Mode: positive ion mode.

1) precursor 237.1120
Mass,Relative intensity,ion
81.070,15.41,C6H9+ (loss of C7H8O4)
93.070,14.10,C7H9+ (loss of C6H8O4)
107.086,17.40,C8H11+ (loss of C5H6O4)
109.102,14.79,C8H13+ (loss of C5H4O4)
129.070,26.29,C10H9+ (loss of C3H8O4)
131.086,23.00,C10H11+ (loss of C3H6O4)
141.069,18.90,C11H9+ (loss of C2H8O4)
151.112,24.60,C10H15O+ (loss of C3H2O3)
157.064,24.50,C11H9O+ (loss of C2H8O3)
158.073,14.50,C11H10O+•
174.068,37.50,C11H10O2+•
189.091,57.32,C12H13O2+ (loss of CH4O2)
201.091,17.10,C13H13O2+ (loss of 2 H2O)
219.102,100.00,C13H15O3+ (loss of H2O)
Composition C13H17O4+; not identified further. (p = 0.99). Energy setting: 27.5.

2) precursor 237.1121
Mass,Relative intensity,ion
95.086,73.19,C7H11+ (loss of C6H6O4)
105.070,68.12,C8H9+ (loss of C5H8O4)
107.086,44.70,C8H11+ (loss of C5H6O4)
119.086,44.19,C9H11+ (loss of C4H6O4)
121.101,52.10,C9H13+ (loss of C4H4O4)
123.081,65.28,C8H11O+ (loss of C5H6O3)
133.101,70.41,C10H13+ (loss of C3H4O4)
145.101,100.00,C11H13+ (loss of C2H4O4)
147.117,58.40,C11H15+ (loss of C2H2O4)
149.096,50.88,C10H13O+ (loss of C3H4O3)
173.096,71.09,C12H13O+ (loss of CH2O2 + H2O)
175.112,59.72,C12H15O+ (loss of CH2O3)
191.107,73.68,C12H15O2+ (loss of CH2O2)
219.102,52.49,C13H15O3+ (loss of H2O)
Ion C13H17O4+, likely [M+H]+ of C13H16O4; structure open. (p = 0.74). Energy setting: 27.5.

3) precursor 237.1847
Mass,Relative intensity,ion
69.034,28.10,C4H5O+ (loss of C11H20O)
71.050,68.41,C4H7O+ (loss of C11H18O)
81.071,44.80,C6H9+ (loss of C9H16O2)
93.071,18.10,C7H9+ (loss of C8H16O2)
105.070,28.10,C8H9+ (loss of C7H16O2)
107.086,22.80,C8H11+ (loss of C7H14O2)
109.065,27.59,C7H9O+ (loss of C8H16O)
109.102,24.50,C8H13+ (loss of C7H12O2)
123.117,16.50,C9H15+ (loss of C6H10O2)
127.112,63.18,C8H15O+ (loss of C7H10O)
133.101,39.79,C10H13+ (loss of C5H12O2)
145.101,23.60,
151.112,100.00,C10H15O+ (loss of C5H10O)
155.107,22.80,C9H15O2+ (loss of C6H10)
Composition C15H25O2+; not identified further. (p = 1.00). Energy setting: 27.5.

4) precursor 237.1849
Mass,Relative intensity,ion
71.050,100.00,C4H7O+ (loss of C11H18O)
81.071,18.10,C6H9+ (loss of C9H16O2)
89.060,27.29,
93.070,29.20,C7H9+ (loss of C8H16O2)
105.070,13.70,C8H9+ (loss of C7H16O2)
107.086,13.90,C8H11+ (loss of C7H14O2)
119.086,13.31,C9H11+ (loss of C6H14O2)
121.101,11.60,C9H13+ (loss of C6H12O2)
127.112,22.09,C8H15O+ (loss of C7H10O)
145.101,14.20,
147.117,40.99,C11H15+ (loss of C4H10O2)
149.133,62.99,C11H17+ (loss of C4H8O2)
209.117,11.90,
219.174,40.09,C15H23O+ (loss of H2O)
Composition C15H25O2+; not identified further. (p = 1.00). Energy setting: 27.5.

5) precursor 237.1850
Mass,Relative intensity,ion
67.055,5.30,C5H7+ (loss of C10H18O2)
81.071,8.90,C6H9+ (loss of C9H16O2)
93.070,5.80,C7H9+ (loss of C8H16O2)
95.086,5.70,C7H11+ (loss of C8H14O2)
107.086,4.90,C8H11+ (loss of C7H14O2)
109.102,9.20,C8H13+ (loss of C7H12O2)
119.086,4.20,C9H11+ (loss of C6H14O2)
121.101,4.50,C9H13+ (loss of C6H12O2)
123.081,4.50,C8H11O+ (loss of C7H14O)
123.117,9.50,C9H15+ (loss of C6H10O2)
135.081,5.60,C9H11O+ (loss of C6H14O)
163.112,8.00,C11H15O+ (loss of C4H10O)
219.174,100.00,C15H23O+ (loss of H2O)
237.185,8.90,C15H25O2+ precursor
Ion C15H25O2+, likely [M+H]+ of C15H24O2; structure open. (p = 0.96). Energy setting: 27.5.
Possible structures for C15H24O2 [M+H]+ (probability): CC1=CC2C(CC1=O)C(C)CC(O)C2C(C)C: 24%; Carissone, CC1=C2CC(C(C)(C)O)CCC2(C)CCC1=O: 21%; 11-hydroxyeremophil-1(10)-en-2-one, CC1CC(=O)C=C2CCC(C(C)(C)O)CC21C: 4%; CC1CC(=O)C2=C1CC(C(C)(C)O)CCC2C: 3%; not listed: 48%

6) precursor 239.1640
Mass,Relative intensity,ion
57.071,45.41,C4H9+ (loss of C10H14O3)
67.055,46.51,C5H7+ (loss of C9H16O3)
81.071,63.09,C6H9+ (loss of C8H14O3)
85.065,37.70,C5H9O+ (loss of C9H14O2)
93.070,46.80,C7H9+ (loss of C7H14O3)
95.086,83.98,C7H11+ (loss of C7H12O3)
105.070,35.89,C8H9+ (loss of C6H14O3)
107.086,67.48,C8H11+ (loss of C6H12O3)
109.102,91.41,C8H13+ (loss of C6H10O3)
119.086,43.70,C9H11+ (loss of C5H12O3)
121.101,43.99,C9H13+ (loss of C5H10O3)
123.117,32.01,C9H15+ (loss of C5H8O3)
133.101,40.70,C10H13+ (loss of C4H10O3)
239.164,100.00,C14H23O3+ precursor
Level 3: related to the [M+H]+ ion of 1-methyl-4-(6-methylhept-5-en-2-yl)-2,3-dioxabicyclo[2.2.2]oct-5-ene, CC(C)=CCCC(C)C12C=CC(C)(CC1)OO2, with +O -CH2 (+1.9793 Da). So [M+H]+ of C14H22O3. Treat the relationship as a lead only. Energy setting: 27.5.

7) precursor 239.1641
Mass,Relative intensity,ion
57.071,46.70,C4H9+ (loss of C10H14O3)
67.055,41.99,C5H7+ (loss of C9H16O3)
81.071,70.51,C6H9+ (loss of C8H14O3)
85.065,38.60,C5H9O+ (loss of C9H14O2)
93.070,43.99,C7H9+ (loss of C7H14O3)
95.086,86.72,C7H11+ (loss of C7H12O3)
105.070,34.79,C8H9+ (loss of C6H14O3)
107.086,71.68,C8H11+ (loss of C6H12O3)
109.102,100.00,C8H13+ (loss of C6H10O3)
119.086,46.19,C9H11+ (loss of C5H12O3)
121.101,43.31,C9H13+ (loss of C5H10O3)
123.117,35.40,C9H15+ (loss of C5H8O3)
133.101,44.51,C10H13+ (loss of C4H10O3)
239.164,97.22,C14H23O3+ precursor
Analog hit: 1-methyl-4-(6-methylhept-5-en-2-yl)-2,3-dioxabicyclo[2.2.2]oct-5-ene | CC(C)=CCCC(C)C12C=CC(C)(CC1)OO2 | [M+H]+ | delta +1.9793 | +O -CH2. That gives C14H22O3 ([M+H]+). Treat the relationship as a lead only. Energy setting: 27.5.

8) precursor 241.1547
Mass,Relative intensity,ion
58.066,17.80,C3H8N+ (loss of C9H13NO3)
69.016,1.90,
70.066,2.70,C4H8N+ (loss of C8H13NO3)
84.081,9.50,C5H10N+ (loss of C7H11NO3)
98.097,1.50,C6H12N+ (loss of C6H9NO3)
98.976,4.90,
116.986,2.30,
128.107,4.00,C7H14NO+ (loss of C5H7NO2)
144.102,1.20,C7H14NO2+ (loss of C5H7NO)
168.102,1.10,C9H14NO2+ (loss of C3H7NO)
196.097,5.30,C10H14NO3+ (loss of C2H7N)
199.075,1.10,
217.085,1.60,
241.155,100.00,C12H21N2O3+ precursor
Composition C12H21N2O3+; not identified further. (p = 1.00). Energy setting: 27.5.
Possible structures (probability): N,N-dimethyl-prolyl-proline, C[N+]1(C)CCCC1C(=O)N1CCCC1C(=O)O as [M]+: 30%; CN(C)CCC=CC(=O)N1CCCC1C(=O)O as [M+H]+ (in silico): 3%; not listed: 67%

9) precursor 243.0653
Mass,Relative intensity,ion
68.998,4.50,C3HO2+ (loss of C11H10O2)
107.050,6.60,C7H7O+ (loss of C7H4O3)
121.029,20.90,C7H5O2+ (loss of C7H6O2)
141.070,7.70,C11H9+ (loss of C3H2O4)
149.023,100.00,C8H5O3+ (loss of C6H6O)
169.065,9.80,C12H9O+ (loss of C2H2O3)
197.060,12.30,C13H9O2+ (loss of CH2O2)
215.070,98.88,C13H11O3+ (loss of CO)
243.065,51.32,C14H11O4+ precursor
Ion C14H11O4+, likely [M+H]+ of C14H10O4; structure open. (p = 0.86). Energy setting: 27.5.
Possible structures for C14H10O4 [M+H]+ (probability): 6-hydroxy-3-(4-hydroxyphenyl)-3H-1-benzofuran-2-one, O=C1Oc2cc(O)ccc2C1c1ccc(O)cc1: 22%; not listed: 78%

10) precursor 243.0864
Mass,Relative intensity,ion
91.055,19.90,C7H7+ (loss of C4H8O6)
95.050,13.79,C6H7O+ (loss of C5H8O5)
109.065,15.10,C7H9O+ (loss of C4H6O5)
123.044,13.50,C7H7O2+ (loss of C4H8O4)
133.029,12.20,C8H5O2+ (loss of C3H10O4)
137.060,22.60,C8H9O2+ (loss of C3H6O4)
140.047,100.00,C7H8O3+•
155.070,81.59,C8H11O3+ (loss of C3H4O3)
165.055,18.40,C9H9O3+ (loss of C2H6O3)
180.042,15.41,C9H8O4+•
181.049,69.29,C9H9O4+ (loss of C2H6O2)
193.050,21.90,C10H9O4+ (loss of CH6O2)
207.065,25.29,C11H11O4+ (loss of 2 H2O)
225.075,14.60,C11H13O5+ (loss of H2O)
Ion C11H15O6+, likely [M+H]+ of C11H14O6; structure open. Likely class: Organooxygen compounds. (p = 0.98). Energy setting: 27.5.
Possible structures for C11H14O6 [M+H]+ (probability): 2,3-dihydroxy-1-(4-hydroxy-3,5-dimethoxyphenyl)propan-1-one, COc1cc(C(=O)C(O)CO)cc(OC)c1O: 48%; methyl 2-hydroxy-2-(4-hydroxy-3,5-dimethoxyphenyl)acetate, COC(=O)C(O)c1cc(OC)c(O)c(OC)c1: 4%; not listed: 48%

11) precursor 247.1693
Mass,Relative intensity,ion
91.055,22.00,C7H7+ (loss of C9H16O2)
93.070,16.10,C7H9+ (loss of C9H14O2)
95.086,26.00,C7H11+ (loss of C9H12O2)
105.070,25.29,C8H9+ (loss of C8H14O2)
107.086,100.00,C8H11+ (loss of C8H12O2)
121.101,28.71,C9H13+ (loss of C7H10O2)
133.101,14.29,C10H13+ (loss of C6H10O2)
145.101,14.79,C11H13+ (loss of C5H10O2)
147.117,14.40,C11H15+ (loss of C5H8O2)
159.117,26.61,C12H15+ (loss of C4H8O2)
173.096,20.10,C12H13O+ (loss of C4H10O)
187.112,32.79,C13H15O+ (loss of C3H8O)
229.159,24.69,C16H21O+ (loss of H2O)
247.169,23.00,C16H23O2+ precursor
Composition C16H23O2+; not identified further. (p = 1.00). Energy setting: 27.5.

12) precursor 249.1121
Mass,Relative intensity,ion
91.055,13.40,C7H7+ (loss of C7H10O4)
105.070,16.50,C8H9+ (loss of C6H8O4)
128.062,12.50,C10H8+•
129.070,25.61,C10H9+ (loss of C4H8O4)
131.086,23.30,C10H11+ (loss of C4H6O4)
141.070,12.40,C11H9+ (loss of C3H8O4)
144.057,9.90,C10H8O+•
157.065,12.30,C11H9O+ (loss of C3H8O3)
159.081,33.69,C11H11O+ (loss of C3H6O3)
161.096,10.70,C11H13O+ (loss of C3H4O3)
187.075,20.61,C12H11O2+ (loss of C2H6O2)
189.091,11.80,C12H13O2+ (loss of C2H4O2)
204.078,16.70,C12H12O3+•
249.112,100.00,C14H17O4+ precursor
Composition C14H17O4+; not identified further. (p = 1.00). Energy setting: 27.5.

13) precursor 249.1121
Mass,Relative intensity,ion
91.055,9.00,C7H7+ (loss of C7H10O4)
128.062,10.00,C10H8+•
129.070,22.00,C10H9+ (loss of C4H8O4)
131.086,18.60,C10H11+ (loss of C4H6O4)
141.070,11.40,C11H9+ (loss of C3H8O4)
144.057,10.60,C10H8O+•
157.065,10.30,C11H9O+ (loss of C3H8O3)
159.080,28.91,C11H11O+ (loss of C3H6O3)
161.096,8.80,C11H13O+ (loss of C3H4O3)
170.073,8.70,C12H10O+•
187.075,18.99,C12H11O2+ (loss of C2H6O2)
189.091,10.10,C12H13O2+ (loss of C2H4O2)
204.078,12.60,C12H12O3+•
249.112,100.00,C14H17O4+ precursor
Composition C14H17O4+; not identified further. (p = 1.00). Energy setting: 27.5.

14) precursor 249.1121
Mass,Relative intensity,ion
91.055,9.20,C7H7+ (loss of C7H10O4)
128.062,10.10,C10H8+•
129.070,22.30,C10H9+ (loss of C4H8O4)
131.086,17.80,C10H11+ (loss of C4H6O4)
141.070,10.50,C11H9+ (loss of C3H8O4)
144.057,10.10,C10H8O+•
157.065,11.00,C11H9O+ (loss of C3H8O3)
159.081,27.29,C11H11O+ (loss of C3H6O3)
161.096,7.90,C11H13O+ (loss of C3H4O3)
170.073,8.60,C12H10O+•
187.075,17.50,C12H11O2+ (loss of C2H6O2)
189.091,10.20,C12H13O2+ (loss of C2H4O2)
204.078,13.79,C12H12O3+•
249.112,100.00,C14H17O4+ precursor
Composition C14H17O4+; not identified further. (p = 1.00). Energy setting: 27.5.

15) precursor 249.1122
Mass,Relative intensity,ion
91.055,10.90,C7H7+ (loss of C7H10O4)
107.086,9.90,C8H11+ (loss of C6H6O4)
128.062,11.10,C10H8+•
129.070,22.71,C10H9+ (loss of C4H8O4)
131.086,18.70,C10H11+ (loss of C4H6O4)
141.070,9.60,C11H9+ (loss of C3H8O4)
144.057,8.90,C10H8O+•
157.065,11.40,C11H9O+ (loss of C3H8O3)
159.081,28.49,C11H11O+ (loss of C3H6O3)
161.096,10.00,C11H13O+ (loss of C3H4O3)
187.076,17.60,C12H11O2+ (loss of C2H6O2)
189.091,9.00,C12H13O2+ (loss of C2H4O2)
204.078,14.90,C12H12O3+•
249.112,100.00,C14H17O4+ precursor
Composition C14H17O4+; not identified further. (p = 1.00). Energy setting: 27.5.

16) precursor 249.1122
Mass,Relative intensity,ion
91.055,8.90,C7H7+ (loss of C7H10O4)
128.062,12.10,C10H8+•
129.070,21.80,C10H9+ (loss of C4H8O4)
131.086,19.49,C10H11+ (loss of C4H6O4)
141.070,11.80,C11H9+ (loss of C3H8O4)
144.057,10.30,C10H8O+•
157.065,10.70,C11H9O+ (loss of C3H8O3)
159.080,28.71,C11H11O+ (loss of C3H6O3)
161.096,7.80,C11H13O+ (loss of C3H4O3)
170.073,9.00,C12H10O+•
187.075,20.00,C12H11O2+ (loss of C2H6O2)
189.091,8.90,C12H13O2+ (loss of C2H4O2)
204.078,14.00,C12H12O3+•
249.112,100.00,C14H17O4+ precursor
Composition C14H17O4+; not identified further. (p = 1.00). Energy setting: 27.5.

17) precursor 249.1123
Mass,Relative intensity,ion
91.055,8.70,C7H7+ (loss of C7H10O4)
128.062,8.90,C10H8+•
129.070,20.90,C10H9+ (loss of C4H8O4)
131.086,18.60,C10H11+ (loss of C4H6O4)
141.070,10.40,C11H9+ (loss of C3H8O4)
144.057,9.40,C10H8O+•
157.065,9.40,C11H9O+ (loss of C3H8O3)
159.081,27.59,C11H11O+ (loss of C3H6O3)
161.096,7.30,C11H13O+ (loss of C3H4O3)
170.073,8.00,C12H10O+•
187.075,18.30,C12H11O2+ (loss of C2H6O2)
189.091,9.10,C12H13O2+ (loss of C2H4O2)
204.078,13.60,C12H12O3+•
249.112,100.00,C14H17O4+ precursor
Composition C14H17O4+; not identified further. (p = 1.00). Energy setting: 27.5.

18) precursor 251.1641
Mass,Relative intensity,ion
67.055,42.60,C5H7+ (loss of C10H16O3)
79.055,33.20,C6H7+ (loss of C9H16O3)
81.071,67.19,C6H9+ (loss of C9H14O3)
93.070,60.30,C7H9+ (loss of C8H14O3)
95.086,100.00,C7H11+ (loss of C8H12O3)
98.985,58.89,
105.070,48.19,C8H9+ (loss of C7H14O3)
107.086,72.71,C8H11+ (loss of C7H12O3)
109.065,44.31,C7H9O+ (loss of C8H14O2)
109.102,33.79,C8H13+ (loss of C7H10O3)
119.086,35.30,C9H11+ (loss of C6H12O3)
135.117,36.11,C10H15+ (loss of C5H8O3)
233.154,55.81,C15H21O2+ (loss of H2O)
251.164,64.70,C15H23O3+ precursor
Composition C15H23O3+; not identified further. (p = 1.00). Energy setting: 27.5.

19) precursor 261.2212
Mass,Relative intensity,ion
67.055,43.31,C5H7+ (loss of C13H22O)
79.055,60.21,C6H7+ (loss of C12H22O)
81.071,49.61,C6H9+ (loss of C12H20O)
91.055,30.91,C7H7+ (loss of C11H22O)
93.070,80.91,C7H9+ (loss of C11H20O)
95.086,33.01,C7H11+ (loss of C11H18O)
105.070,20.40,C8H9+ (loss of C10H20O)
107.086,55.18,C8H11+ (loss of C10H18O)
121.101,41.31,C9H13+ (loss of C9H16O)
135.117,35.01,C10H15+ (loss of C8H14O)
149.133,26.49,C11H17+ (loss of C7H12O)
163.148,15.91,C12H19+ (loss of C6H10O)
243.211,27.91,C18H27+ (loss of H2O)
261.221,100.00,C18H29O+ precursor
Composition C18H29O+; not identified further. (p = 1.00). Energy setting: 27.5.

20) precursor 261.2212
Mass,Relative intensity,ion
67.055,44.80,C5H7+ (loss of C13H22O)
79.055,64.79,C6H7+ (loss of C12H22O)
81.071,50.98,C6H9+ (loss of C12H20O)
91.055,29.91,C7H7+ (loss of C11H22O)
93.070,78.81,C7H9+ (loss of C11H20O)
95.086,37.11,C7H11+ (loss of C11H18O)
105.070,18.90,C8H9+ (loss of C10H20O)
107.086,50.88,C8H11+ (loss of C10H18O)
121.101,42.09,C9H13+ (loss of C9H16O)
135.117,36.40,C10H15+ (loss of C8H14O)
149.132,27.71,C11H17+ (loss of C7H12O)
163.148,17.70,C12H19+ (loss of C6H10O)
243.211,28.49,C18H27+ (loss of H2O)
261.221,100.00,C18H29O+ precursor
Composition C18H29O+; not identified further. (p = 1.00). Energy setting: 27.5.

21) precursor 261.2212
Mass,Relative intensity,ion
67.055,43.31,C5H7+ (loss of C13H22O)
79.055,60.21,C6H7+ (loss of C12H22O)
81.071,49.61,C6H9+ (loss of C12H20O)
91.055,30.91,C7H7+ (loss of C11H22O)
93.070,80.91,C7H9+ (loss of C11H20O)
95.086,33.01,C7H11+ (loss of C11H18O)
105.070,20.40,C8H9+ (loss of C10H20O)
107.086,55.18,C8H11+ (loss of C10H18O)
121.101,41.31,C9H13+ (loss of C9H16O)
135.117,35.01,C10H15+ (loss of C8H14O)
149.133,26.49,C11H17+ (loss of C7H12O)
163.148,15.91,C12H19+ (loss of C6H10O)
243.211,27.91,C18H27+ (loss of H2O)
261.221,100.00,C18H29O+ precursor
Composition C18H29O+; not identified further. (p = 1.00). Energy setting: 27.5.

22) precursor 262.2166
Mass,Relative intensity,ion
58.030,23.80,C2H4NO+
60.045,22.80,C2H6NO+
81.071,16.80,C6H9+ (loss of C11H19NO)
93.070,12.00,C7H9+ (loss of C10H19NO)
95.086,13.50,C7H11+ (loss of C10H17NO)
105.070,46.80,C8H9+ (loss of C9H19NO)
107.086,9.80,C8H11+ (loss of C9H17NO)
109.102,15.00,C8H13+ (loss of C9H15NO)
119.086,70.61,C9H11+ (loss of C8H17NO)
121.101,22.20,C9H13+ (loss of C8H15NO)
133.101,15.50,C10H13+ (loss of C7H15NO)
147.117,17.60,C11H15+ (loss of C6H13NO)
203.180,35.50,C15H23+ (loss of C2H5NO)
262.217,100.00,C17H28NO+ precursor
Composition C17H28NO+; not identified further. (p = 0.99). Energy setting: 27.5.

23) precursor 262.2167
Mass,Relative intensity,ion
58.030,13.40,C2H4NO+
81.071,16.20,C6H9+ (loss of C11H19NO)
93.070,8.30,C7H9+ (loss of C10H19NO)
95.086,7.70,C7H11+ (loss of C10H17NO)
105.070,10.90,C8H9+ (loss of C9H19NO)
107.086,8.20,C8H11+ (loss of C9H17NO)
119.086,9.50,C9H11+ (loss of C8H17NO)
121.101,8.50,C9H13+ (loss of C8H15NO)
147.117,12.40,C11H15+ (loss of C6H13NO)
149.133,10.90,C11H17+ (loss of C6H11NO)
161.133,9.10,C12H17+ (loss of C5H11NO)
203.180,44.70,C15H23+ (loss of C2H5NO)
205.195,10.70,C15H25+ (loss of C2H3NO)
262.217,100.00,C17H28NO+ precursor
Composition C17H28NO+; not identified further. (p = 0.99). Energy setting: 27.5.

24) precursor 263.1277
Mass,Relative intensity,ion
83.050,24.00,C5H7O+ (loss of C10H12O3)
85.029,23.50,C4H5O2+ (loss of C11H14O2)
105.070,30.40,C8H9+ (loss of C7H10O4)
113.024,35.30,C5H5O3+ (loss of C10H14O)
135.081,43.90,C9H11O+ (loss of C6H8O3)
161.060,22.20,C10H9O2+ (loss of C5H10O2)
175.076,33.50,C11H11O2+ (loss of C4H8O2)
175.112,24.50,C12H15O+ (loss of C3H4O3)
199.112,34.79,C14H15O+ (loss of CH2O2 + H2O)
203.106,33.11,C13H15O2+ (loss of C2H4O2)
217.122,40.60,C14H17O2+ (loss of CH2O2)
227.107,36.11,C15H15O2+ (loss of 2 H2O)
245.117,89.79,C15H17O3+ (loss of H2O)
263.128,100.00,C15H19O4+ precursor
Ion C15H19O4+, likely [M+H]+ of C15H18O4; structure open. (p = 0.84). Energy setting: 27.5.

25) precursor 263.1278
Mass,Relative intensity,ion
79.055,22.30,C6H7+ (loss of C9H12O4)
83.050,15.70,C5H7O+ (loss of C10H12O3)
91.055,26.20,C7H7+ (loss of C8H12O4)
105.070,81.59,C8H9+ (loss of C7H10O4)
107.086,55.62,C8H11+ (loss of C7H8O4)
116.071,25.20,
120.081,30.91,
133.065,70.12,C9H9O+ (loss of C6H10O3)
135.081,35.60,C9H11O+ (loss of C6H8O3)
161.060,60.89,C10H9O2+ (loss of C5H10O2)
179.070,100.00,C10H11O3+ (loss of C5H8O)
217.122,54.10,C14H17O2+ (loss of CH2O2)
245.117,36.69,C15H17O3+ (loss of H2O)
263.127,26.20,C15H19O4+ precursor
The ion is best explained as C15H19O4+. Energy setting: 27.5.

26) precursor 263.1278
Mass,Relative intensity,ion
79.055,21.20,C6H7+ (loss of C9H12O4)
91.055,29.10,C7H7+ (loss of C8H12O4)
105.070,83.40,C8H9+ (loss of C7H10O4)
107.086,57.32,C8H11+ (loss of C7H8O4)
116.071,28.30,
120.081,37.89,
133.065,78.32,C9H9O+ (loss of C6H10O3)
135.080,37.11,C9H11O+ (loss of C6H8O3)
151.075,19.70,C9H11O2+ (loss of C6H8O2)
161.060,64.99,C10H9O2+ (loss of C5H10O2)
179.070,100.00,C10H11O3+ (loss of C5H8O)
217.122,56.20,C14H17O2+ (loss of CH2O2)
245.118,44.41,C15H17O3+ (loss of H2O)
263.127,29.20,C15H19O4+ precursor
The ion is best explained as C15H19O4+. Energy setting: 27.5.

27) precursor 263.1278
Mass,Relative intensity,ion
91.055,9.20,C7H7+ (loss of C8H12O4)
95.049,8.80,C6H7O+ (loss of C9H12O3)
95.086,14.90,C7H11+ (loss of C8H8O4)
97.065,11.50,C6H9O+ (loss of C9H10O3)
105.070,10.80,C8H9+ (loss of C7H10O4)
123.081,100.00,C8H11O+ (loss of C7H8O3)
135.080,12.20,C9H11O+ (loss of C6H8O3)
157.102,8.00,C12H13+ (loss of C3H6O4)
159.081,8.90,C11H11O+ (loss of C4H8O3)
165.091,80.81,C10H13O2+ (loss of C5H6O2)
199.112,12.30,C14H15O+ (loss of CH2O2 + H2O)
203.106,10.70,C13H15O2+ (loss of C2H4O2)
205.086,9.20,C12H13O3+ (loss of C3H6O)
263.128,18.10,C15H19O4+ precursor
Composition C15H19O4+; not identified further. (p = 1.00). Energy setting: 27.5.

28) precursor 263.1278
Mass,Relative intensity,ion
85.029,20.61,C4H5O2+ (loss of C11H14O2)
91.055,16.00,C7H7+ (loss of C8H12O4)
105.070,16.10,C8H9+ (loss of C7H10O4)
107.086,15.50,C8H11+ (loss of C7H8O4)
135.081,100.00,C9H11O+ (loss of C6H8O3)
187.112,28.59,C13H15O+ (loss of C2H4O3)
199.112,24.00,C14H15O+ (loss of CH2O2 + H2O)
203.107,38.99,C13H15O2+ (loss of C2H4O2)
215.107,19.49,C14H15O2+ (loss of CH4O2)
217.122,24.90,C14H17O2+ (loss of CH2O2)
227.107,18.10,C15H15O2+ (loss of 2 H2O)
233.117,17.10,C14H17O3+ (loss of CH2O)
245.117,48.80,C15H17O3+ (loss of H2O)
263.128,23.00,C15H19O4+ precursor
Composition C15H19O4+; not identified further. (p = 1.00). Energy setting: 27.5.

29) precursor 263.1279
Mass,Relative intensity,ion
91.055,18.20,C7H7+ (loss of C8H12O4)
105.070,24.19,C8H9+ (loss of C7H10O4)
107.086,20.20,C8H11+ (loss of C7H8O4)
113.024,17.10,C5H5O3+ (loss of C10H14O)
135.081,100.00,C9H11O+ (loss of C6H8O3)
187.112,28.49,C13H15O+ (loss of C2H4O3)
199.112,30.10,C14H15O+ (loss of CH2O2 + H2O)
203.107,41.89,C13H15O2+ (loss of C2H4O2)
215.107,17.40,C14H15O2+ (loss of CH4O2)
217.123,35.60,C14H17O2+ (loss of CH2O2)
227.107,27.39,C15H15O2+ (loss of 2 H2O)
233.117,17.90,C14H17O3+ (loss of CH2O)
245.117,83.30,C15H17O3+ (loss of H2O)
263.128,55.91,C15H19O4+ precursor
Composition C15H19O4+; not identified further. (p = 1.00). Energy setting: 27.5.

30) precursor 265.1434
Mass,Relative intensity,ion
91.055,62.11,C7H7+ (loss of C8H14O4)
95.050,51.12,C6H7O+ (loss of C9H14O3)
105.070,80.32,C8H9+ (loss of C7H12O4)
119.086,100.00,C9H11+ (loss of C6H10O4)
121.065,49.51,C8H9O+ (loss of C7H12O3)
131.086,47.51,C10H11+ (loss of C5H10O4)
135.081,81.49,C9H11O+ (loss of C6H10O3)
147.080,47.90,C10H11O+ (loss of C5H10O3)
159.080,43.90,C11H11O+ (loss of C4H10O3)
159.117,44.90,C12H15+ (loss of C3H6O4)
175.075,79.98,C11H11O2+ (loss of C4H10O2)
175.112,42.60,C12H15O+ (loss of C3H6O3)
187.112,43.19,C13H15O+ (loss of C2H6O3)
203.107,50.20,C13H15O2+ (loss of C2H6O2)
Composition C15H21O4+; not identified further. (p = 1.00). Energy setting: 27.5.

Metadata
Study organism: Schisandra chinensis
Mass spectrometer: Q Exactive
Project: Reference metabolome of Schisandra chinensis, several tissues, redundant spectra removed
